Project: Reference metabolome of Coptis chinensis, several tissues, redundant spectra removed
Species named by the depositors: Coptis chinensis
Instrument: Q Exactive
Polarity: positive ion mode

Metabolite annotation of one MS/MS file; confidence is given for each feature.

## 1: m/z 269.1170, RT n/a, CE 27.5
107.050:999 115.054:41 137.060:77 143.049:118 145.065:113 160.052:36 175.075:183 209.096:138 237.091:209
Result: No confident match or formula.

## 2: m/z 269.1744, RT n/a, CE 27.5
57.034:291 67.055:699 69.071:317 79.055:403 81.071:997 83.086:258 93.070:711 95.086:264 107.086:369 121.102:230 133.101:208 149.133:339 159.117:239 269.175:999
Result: The ion is C15H25O4+.
Assigned peaks: 269.175 = C15H25O4+ (precursor) | 159.117 = C12H15+ (loss of C3H10O4) | 149.133 = C11H17+ (loss of C4H8O4) | 133.101 = C10H13+ (loss of C5H12O4) | 121.102 = C9H13+ (loss of C6H12O4) | 107.086 = C8H11+ (loss of C7H14O4) | 95.086 = C7H11+ (loss of C8H14O4) | 93.070 = C7H9+ (loss of C8H16O4) | 83.086 = C6H11+ (loss of C9H14O4) | 81.071 = C6H9+ (loss of C9H16O4) | 79.055 = C6H7+ (loss of C9H18O4) | 69.071 = C5H9+ | 67.055 = C5H7+ | 57.034 = C3H5O+

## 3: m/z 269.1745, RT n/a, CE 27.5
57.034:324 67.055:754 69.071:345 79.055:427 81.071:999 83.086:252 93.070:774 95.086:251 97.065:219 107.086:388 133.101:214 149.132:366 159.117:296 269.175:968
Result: The ion is C15H25O4+.
Assigned peaks: 269.175 = C15H25O4+ (precursor) | 159.117 = C12H15+ (loss of C3H10O4) | 149.132 = C11H17+ (loss of C4H8O4) | 133.101 = C10H13+ (loss of C5H12O4) | 107.086 = C8H11+ (loss of C7H14O4) | 97.065 = C6H9O+ (loss of C9H16O3) | 95.086 = C7H11+ (loss of C8H14O4) | 93.070 = C7H9+ (loss of C8H16O4) | 83.086 = C6H11+ (loss of C9H14O4) | 81.071 = C6H9+ (loss of C9H16O4) | 79.055 = C6H7+ (loss of C9H18O4) | 69.071 = C5H9+ | 67.055 = C5H7+ | 57.034 = C3H5O+

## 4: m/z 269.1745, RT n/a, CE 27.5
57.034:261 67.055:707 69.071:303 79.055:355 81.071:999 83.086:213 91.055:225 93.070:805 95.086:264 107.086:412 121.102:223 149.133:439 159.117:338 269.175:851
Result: The ion is C15H25O4+.
Assigned peaks: 269.175 = C15H25O4+ (precursor) | 159.117 = C12H15+ (loss of C3H10O4) | 149.133 = C11H17+ (loss of C4H8O4) | 121.102 = C9H13+ (loss of C6H12O4) | 107.086 = C8H11+ (loss of C7H14O4) | 95.086 = C7H11+ (loss of C8H14O4) | 93.070 = C7H9+ (loss of C8H16O4) | 91.055 = C7H7+ (loss of C8H18O4) | 83.086 = C6H11+ (loss of C9H14O4) | 81.071 = C6H9+ (loss of C9H16O4) | 79.055 = C6H7+ (loss of C9H18O4) | 69.071 = C5H9+ | 67.055 = C5H7+ | 57.034 = C3H5O+

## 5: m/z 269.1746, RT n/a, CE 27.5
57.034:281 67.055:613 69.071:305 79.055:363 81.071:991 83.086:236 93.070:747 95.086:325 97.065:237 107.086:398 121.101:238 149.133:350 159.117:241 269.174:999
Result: The ion is C15H25O4+.
Assigned peaks: 269.174 = C15H25O4+ (precursor) | 159.117 = C12H15+ (loss of C3H10O4) | 149.133 = C11H17+ (loss of C4H8O4) | 121.101 = C9H13+ (loss of C6H12O4) | 107.086 = C8H11+ (loss of C7H14O4) | 97.065 = C6H9O+ (loss of C9H16O3) | 95.086 = C7H11+ (loss of C8H14O4) | 93.070 = C7H9+ (loss of C8H16O4) | 83.086 = C6H11+ (loss of C9H14O4) | 81.071 = C6H9+ (loss of C9H16O4) | 79.055 = C6H7+ (loss of C9H18O4) | 69.071 = C5H9+ | 67.055 = C5H7+ | 57.034 = C3H5O+

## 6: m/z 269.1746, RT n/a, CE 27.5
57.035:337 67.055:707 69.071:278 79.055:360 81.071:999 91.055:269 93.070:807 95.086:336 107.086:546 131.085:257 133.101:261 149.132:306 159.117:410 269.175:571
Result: The ion is C15H25O4+.
Assigned peaks: 269.175 = C15H25O4+ (precursor) | 159.117 = C12H15+ (loss of C3H10O4) | 149.132 = C11H17+ (loss of C4H8O4) | 133.101 = C10H13+ (loss of C5H12O4) | 131.085 = C10H11+ (loss of C5H14O4) | 107.086 = C8H11+ (loss of C7H14O4) | 95.086 = C7H11+ (loss of C8H14O4) | 93.070 = C7H9+ (loss of C8H16O4) | 91.055 = C7H7+ (loss of C8H18O4) | 81.071 = C6H9+ (loss of C9H16O4) | 79.055 = C6H7+ (loss of C9H18O4) | 69.071 = C5H9+ | 67.055 = C5H7+ | 57.035 = C3H5O+

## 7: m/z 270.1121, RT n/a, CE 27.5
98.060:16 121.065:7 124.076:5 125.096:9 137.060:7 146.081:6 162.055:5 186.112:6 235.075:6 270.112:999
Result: Best ion formula, uncertain: C16H16NO3+.
Assigned peaks: 270.112 = C16H16NO3+ (precursor) | 235.075 = C16H11O2+ (loss of H2O + NH3) | 162.055 = C9H8NO2+ (loss of C7H8O) | 137.060 = C8H9O2+ (loss of C8H7NO) | 124.076 = C7H10NO+ (loss of C9H6O2) | 121.065 = C8H9O+ (loss of C8H7NO2) | 98.060 = C5H8NO+ (loss of C11H8O2)

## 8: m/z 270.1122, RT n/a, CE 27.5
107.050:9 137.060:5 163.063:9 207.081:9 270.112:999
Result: Likely formula C16H15NO3 ([M+H]+, ion C16H16NO3+).
Structure candidates for C16H15NO3 [M+H]+, most likely first: 0.10 1,2-Disehydronorcoclaurine, Oc1ccc(CC2=NCCc3cc(O)c(O)cc32)cc1 | 0.90 not listed
Assigned peaks: 270.112 = C16H16NO3+ (precursor) | 207.081 = C15H11O+ (loss of CH5NO2) | 163.063 = C9H9NO2+• | 137.060 = C8H9O2+ (loss of C8H7NO) | 107.050 = C7H7O+ (loss of C9H9NO2)

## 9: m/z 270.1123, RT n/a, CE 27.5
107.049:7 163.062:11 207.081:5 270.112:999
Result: Likely formula C16H15NO3 ([M+H]+, ion C16H16NO3+).
Structure candidates for C16H15NO3 [M+H]+, most likely first: 0.10 1,2-Disehydronorcoclaurine, Oc1ccc(CC2=NCCc3cc(O)c(O)cc32)cc1 | 0.90 not listed
Assigned peaks: 270.112 = C16H16NO3+ (precursor) | 207.081 = C15H11O+ (loss of CH5NO2) | 163.062 = C9H9NO2+• | 107.049 = C7H7O+ (loss of C9H9NO2)

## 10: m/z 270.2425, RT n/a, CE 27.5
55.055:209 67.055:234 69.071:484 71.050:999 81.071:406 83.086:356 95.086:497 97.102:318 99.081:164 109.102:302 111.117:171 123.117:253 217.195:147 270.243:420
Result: The ion is C16H32NO2+.
Assigned peaks: 270.243 = C16H32NO2+ (precursor) | 217.195 = C16H25+ (loss of 2 H2O + NH3) | 123.117 = C9H15+ (loss of C7H17NO2) | 111.117 = C8H15+ (loss of C8H17NO2) | 109.102 = C8H13+ (loss of C8H19NO2) | 99.081 = C6H11O+ (loss of C10H21NO) | 97.102 = C7H13+ (loss of C9H19NO2) | 95.086 = C7H11+ (loss of C9H21NO2) | 83.086 = C6H11+ (loss of C10H21NO2) | 81.071 = C6H9+ (loss of C10H23NO2) | 71.050 = C4H7O+ (loss of C12H25NO) | 69.071 = C5H9+ | 67.055 = C5H7+ | 55.055 = C4H7+

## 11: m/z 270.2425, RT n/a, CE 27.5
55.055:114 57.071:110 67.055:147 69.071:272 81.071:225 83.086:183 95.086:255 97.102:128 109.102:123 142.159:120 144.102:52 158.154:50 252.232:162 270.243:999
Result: The ion is C16H32NO2+.
Assigned peaks: 270.243 = C16H32NO2+ (precursor) | 252.232 = C16H30NO+ (loss of H2O) | 158.154 = C9H20NO+ (loss of C7H12O) | 109.102 = C8H13+ (loss of C8H19NO2) | 97.102 = C7H13+ (loss of C9H19NO2) | 95.086 = C7H11+ (loss of C9H21NO2) | 83.086 = C6H11+ (loss of C10H21NO2) | 81.071 = C6H9+ (loss of C10H23NO2) | 69.071 = C5H9+ | 67.055 = C5H7+ | 57.071 = C4H9+ | 55.055 = C4H7+

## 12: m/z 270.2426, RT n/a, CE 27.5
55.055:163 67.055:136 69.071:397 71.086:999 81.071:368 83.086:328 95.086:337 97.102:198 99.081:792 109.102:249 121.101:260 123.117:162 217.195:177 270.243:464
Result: The ion is C16H32NO2+.
Assigned peaks: 270.243 = C16H32NO2+ (precursor) | 217.195 = C16H25+ (loss of 2 H2O + NH3) | 123.117 = C9H15+ (loss of C7H17NO2) | 121.101 = C9H13+ (loss of C7H19NO2) | 109.102 = C8H13+ (loss of C8H19NO2) | 99.081 = C6H11O+ (loss of C10H21NO) | 97.102 = C7H13+ (loss of C9H19NO2) | 95.086 = C7H11+ (loss of C9H21NO2) | 83.086 = C6H11+ (loss of C10H21NO2) | 81.071 = C6H9+ (loss of C10H23NO2) | 71.086 = C5H11+ (loss of C11H21NO2) | 69.071 = C5H9+ | 67.055 = C5H7+ | 55.055 = C4H7+

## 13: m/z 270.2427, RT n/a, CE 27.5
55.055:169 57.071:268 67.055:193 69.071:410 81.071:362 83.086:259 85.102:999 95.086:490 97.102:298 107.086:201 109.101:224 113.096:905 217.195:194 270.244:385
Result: The ion is C16H32NO2+.
Assigned peaks: 270.244 = C16H32NO2+ (precursor) | 217.195 = C16H25+ (loss of 2 H2O + NH3) | 113.096 = C7H13O+ (loss of C9H19NO) | 109.101 = C8H13+ (loss of C8H19NO2) | 107.086 = C8H11+ (loss of C8H21NO2) | 97.102 = C7H13+ (loss of C9H19NO2) | 95.086 = C7H11+ (loss of C9H21NO2) | 85.102 = C6H13+ (loss of C10H19NO2) | 83.086 = C6H11+ (loss of C10H21NO2) | 81.071 = C6H9+ (loss of C10H23NO2) | 69.071 = C5H9+ | 67.055 = C5H7+ | 57.071 = C4H9+ | 55.055 = C4H7+

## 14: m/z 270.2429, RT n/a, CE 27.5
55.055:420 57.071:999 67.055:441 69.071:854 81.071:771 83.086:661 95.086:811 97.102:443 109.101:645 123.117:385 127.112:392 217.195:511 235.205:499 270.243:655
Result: The ion is C16H32NO2+.
Assigned peaks: 270.243 = C16H32NO2+ (precursor) | 235.205 = C16H27O+ (loss of H2O + NH3) | 217.195 = C16H25+ (loss of 2 H2O + NH3) | 127.112 = C8H15O+ (loss of C8H17NO) | 123.117 = C9H15+ (loss of C7H17NO2) | 109.101 = C8H13+ (loss of C8H19NO2) | 97.102 = C7H13+ (loss of C9H19NO2) | 95.086 = C7H11+ (loss of C9H21NO2) | 83.086 = C6H11+ (loss of C10H21NO2) | 81.071 = C6H9+ (loss of C10H23NO2) | 69.071 = C5H9+ | 67.055 = C5H7+ | 57.071 = C4H9+ | 55.055 = C4H7+

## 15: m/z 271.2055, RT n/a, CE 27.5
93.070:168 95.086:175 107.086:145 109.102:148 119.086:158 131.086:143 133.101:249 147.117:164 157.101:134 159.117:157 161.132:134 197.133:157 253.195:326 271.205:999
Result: The ion is C19H27O+.
Assigned peaks: 271.205 = C19H27O+ (precursor) | 253.195 = C19H25+ (loss of H2O) | 197.133 = C15H17+ (loss of C4H10O) | 161.132 = C12H17+ (loss of C7H10O) | 159.117 = C12H15+ (loss of C7H12O) | 157.101 = C12H13+ (loss of C7H14O) | 147.117 = C11H15+ (loss of C8H12O) | 133.101 = C10H13+ (loss of C9H14O) | 131.086 = C10H11+ (loss of C9H16O) | 119.086 = C9H11+ (loss of C10H16O) | 109.102 = C8H13+ (loss of C11H14O) | 107.086 = C8H11+ (loss of C11H16O) | 95.086 = C7H11+ (loss of C12H16O) | 93.070 = C7H9+ (loss of C12H18O)

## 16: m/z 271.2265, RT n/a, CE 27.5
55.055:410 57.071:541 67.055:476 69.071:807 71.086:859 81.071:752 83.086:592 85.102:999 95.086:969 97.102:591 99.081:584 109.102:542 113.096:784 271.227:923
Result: The ion is C16H31O3+.
Assigned peaks: 271.227 = C16H31O3+ (precursor) | 113.096 = C7H13O+ (loss of C9H18O2) | 109.102 = C8H13+ (loss of C8H18O3) | 99.081 = C6H11O+ (loss of C10H20O2) | 97.102 = C7H13+ (loss of C9H18O3) | 95.086 = C7H11+ (loss of C9H20O3) | 85.102 = C6H13+ (loss of C10H18O3) | 83.086 = C6H11+ (loss of C10H20O3) | 81.071 = C6H9+ (loss of C10H22O3) | 71.086 = C5H11+ | 69.071 = C5H9+ | 67.055 = C5H7+ | 57.071 = C4H9+ | 55.055 = C4H7+

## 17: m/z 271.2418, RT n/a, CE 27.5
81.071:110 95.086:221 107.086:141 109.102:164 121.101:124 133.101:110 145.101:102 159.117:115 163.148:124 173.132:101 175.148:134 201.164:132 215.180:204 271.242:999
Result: The ion is C20H31+.
Assigned peaks: 271.242 = C20H31+ (precursor) | 215.180 = C16H23+ (loss of C4H8) | 201.164 = C15H21+ (loss of C5H10) | 175.148 = C13H19+ (loss of C7H12) | 173.132 = C13H17+ (loss of C7H14) | 163.148 = C12H19+ (loss of C8H12) | 159.117 = C12H15+ (loss of C8H16) | 145.101 = C11H13+ (loss of C9H18) | 133.101 = C10H13+ (loss of C10H18) | 121.101 = C9H13+ (loss of C11H18) | 109.102 = C8H13+ (loss of C12H18) | 107.086 = C8H11+ (loss of C12H20) | 95.086 = C7H11+ (loss of C13H20) | 81.071 = C6H9+ (loss of C14H22)

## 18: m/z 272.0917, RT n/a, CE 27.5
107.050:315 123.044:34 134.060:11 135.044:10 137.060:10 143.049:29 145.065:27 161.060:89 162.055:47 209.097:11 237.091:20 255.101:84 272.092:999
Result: Likely formula C15H13NO4 ([M+H]+, ion C15H14NO4+).
Assigned peaks: 272.092 = C15H14NO4+ (precursor) | 162.055 = C9H8NO2+ (loss of C6H6O2) | 161.060 = C10H9O2+ (loss of C5H5NO2) | 145.065 = C10H9O+ (loss of C5H5NO3) | 143.049 = C10H7O+ (loss of C5H7NO3) | 123.044 = C7H7O2+ (loss of C8H7NO2) | 107.050 = C7H7O+ (loss of C8H7NO3)

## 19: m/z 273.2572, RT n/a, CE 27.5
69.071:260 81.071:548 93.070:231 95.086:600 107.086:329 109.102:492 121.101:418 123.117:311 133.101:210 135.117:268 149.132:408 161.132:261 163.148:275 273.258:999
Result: The ion is C20H33+.
Assigned peaks: 273.258 = C20H33+ (precursor) | 163.148 = C12H19+ (loss of C8H14) | 161.132 = C12H17+ (loss of C8H16) | 149.132 = C11H17+ (loss of C9H16) | 135.117 = C10H15+ (loss of C10H18) | 133.101 = C10H13+ (loss of C10H20) | 123.117 = C9H15+ (loss of C11H18) | 121.101 = C9H13+ (loss of C11H20) | 109.102 = C8H13+ (loss of C12H20) | 107.086 = C8H11+ (loss of C12H22) | 95.086 = C7H11+ (loss of C13H22) | 93.070 = C7H9+ (loss of C13H24) | 81.071 = C6H9+ (loss of C14H24) | 69.071 = C5H9+

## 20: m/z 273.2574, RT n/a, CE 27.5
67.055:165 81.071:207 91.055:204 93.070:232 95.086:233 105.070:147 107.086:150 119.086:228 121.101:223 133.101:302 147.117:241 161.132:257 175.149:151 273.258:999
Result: The ion is C20H33+.
Assigned peaks: 273.258 = C20H33+ (precursor) | 175.149 = C13H19+ (loss of C7H14) | 161.132 = C12H17+ (loss of C8H16) | 147.117 = C11H15+ (loss of C9H18) | 133.101 = C10H13+ (loss of C10H20) | 121.101 = C9H13+ (loss of C11H20) | 119.086 = C9H11+ (loss of C11H22) | 107.086 = C8H11+ (loss of C12H22) | 105.070 = C8H9+ (loss of C12H24) | 95.086 = C7H11+ (loss of C13H22) | 93.070 = C7H9+ (loss of C13H24) | 91.055 = C7H7+ (loss of C13H26) | 81.071 = C6H9+ (loss of C14H24) | 67.055 = C5H7+

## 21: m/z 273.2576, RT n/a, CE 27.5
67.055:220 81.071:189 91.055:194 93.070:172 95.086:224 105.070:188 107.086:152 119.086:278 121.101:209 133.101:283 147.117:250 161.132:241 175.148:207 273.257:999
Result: The ion is C20H33+.
Assigned peaks: 273.257 = C20H33+ (precursor) | 175.148 = C13H19+ (loss of C7H14) | 161.132 = C12H17+ (loss of C8H16) | 147.117 = C11H15+ (loss of C9H18) | 133.101 = C10H13+ (loss of C10H20) | 121.101 = C9H13+ (loss of C11H20) | 119.086 = C9H11+ (loss of C11H22) | 107.086 = C8H11+ (loss of C12H22) | 105.070 = C8H9+ (loss of C12H24) | 95.086 = C7H11+ (loss of C13H22) | 93.070 = C7H9+ (loss of C13H24) | 91.055 = C7H7+ (loss of C13H26) | 81.071 = C6H9+ (loss of C14H24) | 67.055 = C5H7+

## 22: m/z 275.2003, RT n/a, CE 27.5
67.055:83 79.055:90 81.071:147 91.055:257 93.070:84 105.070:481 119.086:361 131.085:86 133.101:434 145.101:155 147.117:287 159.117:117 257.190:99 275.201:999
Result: The ion is C18H27O2+. Likely class: Fatty Acyls.
Assigned peaks: 275.201 = C18H27O2+ (precursor) | 257.190 = C18H25O+ (loss of H2O) | 159.117 = C12H15+ (loss of C6H12O2) | 147.117 = C11H15+ (loss of C7H12O2) | 145.101 = C11H13+ (loss of C7H14O2) | 133.101 = C10H13+ (loss of C8H14O2) | 131.085 = C10H11+ (loss of C8H16O2) | 119.086 = C9H11+ (loss of C9H16O2) | 105.070 = C8H9+ (loss of C10H18O2) | 93.070 = C7H9+ (loss of C11H18O2) | 91.055 = C7H7+ (loss of C11H20O2) | 81.071 = C6H9+ (loss of C12H18O2) | 79.055 = C6H7+ (loss of C12H20O2) | 67.055 = C5H7+

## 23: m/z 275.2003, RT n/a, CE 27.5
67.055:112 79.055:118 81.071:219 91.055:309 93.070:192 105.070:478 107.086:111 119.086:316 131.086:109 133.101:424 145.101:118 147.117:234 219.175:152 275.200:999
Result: The ion is C18H27O2+. Likely class: Fatty Acyls.
Assigned peaks: 275.200 = C18H27O2+ (precursor) | 219.175 = C15H23O+ (loss of C3H4O) | 147.117 = C11H15+ (loss of C7H12O2) | 145.101 = C11H13+ (loss of C7H14O2) | 133.101 = C10H13+ (loss of C8H14O2) | 131.086 = C10H11+ (loss of C8H16O2) | 119.086 = C9H11+ (loss of C9H16O2) | 107.086 = C8H11+ (loss of C10H16O2) | 105.070 = C8H9+ (loss of C10H18O2) | 93.070 = C7H9+ (loss of C11H18O2) | 91.055 = C7H7+ (loss of C11H20O2) | 81.071 = C6H9+ (loss of C12H18O2) | 79.055 = C6H7+ (loss of C12H20O2) | 67.055 = C5H7+

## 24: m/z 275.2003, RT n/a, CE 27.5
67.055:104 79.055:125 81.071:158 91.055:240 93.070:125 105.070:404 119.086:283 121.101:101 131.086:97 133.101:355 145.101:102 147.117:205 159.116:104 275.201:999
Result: The ion is C18H27O2+. Likely class: Fatty Acyls.
Assigned peaks: 275.201 = C18H27O2+ (precursor) | 159.116 = C12H15+ (loss of C6H12O2) | 147.117 = C11H15+ (loss of C7H12O2) | 145.101 = C11H13+ (loss of C7H14O2) | 133.101 = C10H13+ (loss of C8H14O2) | 131.086 = C10H11+ (loss of C8H16O2) | 121.101 = C9H13+ (loss of C9H14O2) | 119.086 = C9H11+ (loss of C9H16O2) | 105.070 = C8H9+ (loss of C10H18O2) | 93.070 = C7H9+ (loss of C11H18O2) | 91.055 = C7H7+ (loss of C11H20O2) | 81.071 = C6H9+ (loss of C12H18O2) | 79.055 = C6H7+ (loss of C12H20O2) | 67.055 = C5H7+

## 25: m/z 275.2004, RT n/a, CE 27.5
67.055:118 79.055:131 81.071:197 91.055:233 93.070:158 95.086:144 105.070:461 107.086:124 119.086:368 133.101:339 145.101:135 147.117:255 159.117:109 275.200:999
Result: The ion is C18H27O2+.
Assigned peaks: 275.200 = C18H27O2+ (precursor) | 159.117 = C12H15+ (loss of C6H12O2) | 147.117 = C11H15+ (loss of C7H12O2) | 145.101 = C11H13+ (loss of C7H14O2) | 133.101 = C10H13+ (loss of C8H14O2) | 119.086 = C9H11+ (loss of C9H16O2) | 107.086 = C8H11+ (loss of C10H16O2) | 105.070 = C8H9+ (loss of C10H18O2) | 95.086 = C7H11+ (loss of C11H16O2) | 93.070 = C7H9+ (loss of C11H18O2) | 91.055 = C7H7+ (loss of C11H20O2) | 81.071 = C6H9+ (loss of C12H18O2) | 79.055 = C6H7+ (loss of C12H20O2) | 67.055 = C5H7+

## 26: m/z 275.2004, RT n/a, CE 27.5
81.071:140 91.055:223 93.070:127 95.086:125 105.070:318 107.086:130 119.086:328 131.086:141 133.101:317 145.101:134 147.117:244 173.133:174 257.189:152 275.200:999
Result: The ion is C18H27O2+. Likely class: Fatty Acyls.
Assigned peaks: 275.200 = C18H27O2+ (precursor) | 257.189 = C18H25O+ (loss of H2O) | 173.133 = C13H17+ (loss of C5H10O2) | 147.117 = C11H15+ (loss of C7H12O2) | 145.101 = C11H13+ (loss of C7H14O2) | 133.101 = C10H13+ (loss of C8H14O2) | 131.086 = C10H11+ (loss of C8H16O2) | 119.086 = C9H11+ (loss of C9H16O2) | 107.086 = C8H11+ (loss of C10H16O2) | 105.070 = C8H9+ (loss of C10H18O2) | 95.086 = C7H11+ (loss of C11H16O2) | 93.070 = C7H9+ (loss of C11H18O2) | 91.055 = C7H7+ (loss of C11H20O2) | 81.071 = C6H9+ (loss of C12H18O2)

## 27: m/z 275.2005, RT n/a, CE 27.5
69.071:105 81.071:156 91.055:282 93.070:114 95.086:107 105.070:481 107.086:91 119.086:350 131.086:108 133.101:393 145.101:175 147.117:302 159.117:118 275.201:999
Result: The ion is C18H27O2+. Likely class: Fatty Acyls.
Assigned peaks: 275.201 = C18H27O2+ (precursor) | 159.117 = C12H15+ (loss of C6H12O2) | 147.117 = C11H15+ (loss of C7H12O2) | 145.101 = C11H13+ (loss of C7H14O2) | 133.101 = C10H13+ (loss of C8H14O2) | 131.086 = C10H11+ (loss of C8H16O2) | 119.086 = C9H11+ (loss of C9H16O2) | 107.086 = C8H11+ (loss of C10H16O2) | 105.070 = C8H9+ (loss of C10H18O2) | 95.086 = C7H11+ (loss of C11H16O2) | 93.070 = C7H9+ (loss of C11H18O2) | 91.055 = C7H7+ (loss of C11H20O2) | 81.071 = C6H9+ (loss of C12H18O2) | 69.071 = C5H9+

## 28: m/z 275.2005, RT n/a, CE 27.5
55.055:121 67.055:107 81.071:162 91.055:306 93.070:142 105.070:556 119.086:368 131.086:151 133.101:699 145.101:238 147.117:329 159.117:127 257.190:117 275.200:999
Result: The ion is C18H27O2+. Likely class: Fatty Acyls.
Assigned peaks: 275.200 = C18H27O2+ (precursor) | 257.190 = C18H25O+ (loss of H2O) | 159.117 = C12H15+ (loss of C6H12O2) | 147.117 = C11H15+ (loss of C7H12O2) | 145.101 = C11H13+ (loss of C7H14O2) | 133.101 = C10H13+ (loss of C8H14O2) | 131.086 = C10H11+ (loss of C8H16O2) | 119.086 = C9H11+ (loss of C9H16O2) | 105.070 = C8H9+ (loss of C10H18O2) | 93.070 = C7H9+ (loss of C11H18O2) | 91.055 = C7H7+ (loss of C11H20O2) | 81.071 = C6H9+ (loss of C12H18O2) | 67.055 = C5H7+ | 55.055 = C4H7+

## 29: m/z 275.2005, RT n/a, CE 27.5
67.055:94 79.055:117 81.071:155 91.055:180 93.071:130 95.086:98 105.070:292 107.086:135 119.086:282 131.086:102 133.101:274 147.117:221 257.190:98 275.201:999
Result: The ion is C18H27O2+. Likely class: Fatty Acyls.
Assigned peaks: 275.201 = C18H27O2+ (precursor) | 257.190 = C18H25O+ (loss of H2O) | 147.117 = C11H15+ (loss of C7H12O2) | 133.101 = C10H13+ (loss of C8H14O2) | 131.086 = C10H11+ (loss of C8H16O2) | 119.086 = C9H11+ (loss of C9H16O2) | 107.086 = C8H11+ (loss of C10H16O2) | 105.070 = C8H9+ (loss of C10H18O2) | 95.086 = C7H11+ (loss of C11H16O2) | 93.071 = C7H9+ (loss of C11H18O2) | 91.055 = C7H7+ (loss of C11H20O2) | 81.071 = C6H9+ (loss of C12H18O2) | 79.055 = C6H7+ (loss of C12H20O2) | 67.055 = C5H7+

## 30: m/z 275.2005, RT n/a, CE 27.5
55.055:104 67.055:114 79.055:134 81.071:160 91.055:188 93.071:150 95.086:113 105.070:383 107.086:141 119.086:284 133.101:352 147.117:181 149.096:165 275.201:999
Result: The ion is C18H27O2+.
Assigned peaks: 275.201 = C18H27O2+ (precursor) | 149.096 = C10H13O+ (loss of C8H14O) | 147.117 = C11H15+ (loss of C7H12O2) | 133.101 = C10H13+ (loss of C8H14O2) | 119.086 = C9H11+ (loss of C9H16O2) | 107.086 = C8H11+ (loss of C10H16O2) | 105.070 = C8H9+ (loss of C10H18O2) | 95.086 = C7H11+ (loss of C11H16O2) | 93.071 = C7H9+ (loss of C11H18O2) | 91.055 = C7H7+ (loss of C11H20O2) | 81.071 = C6H9+ (loss of C12H18O2) | 79.055 = C6H7+ (loss of C12H20O2) | 67.055 = C5H7+ | 55.055 = C4H7+
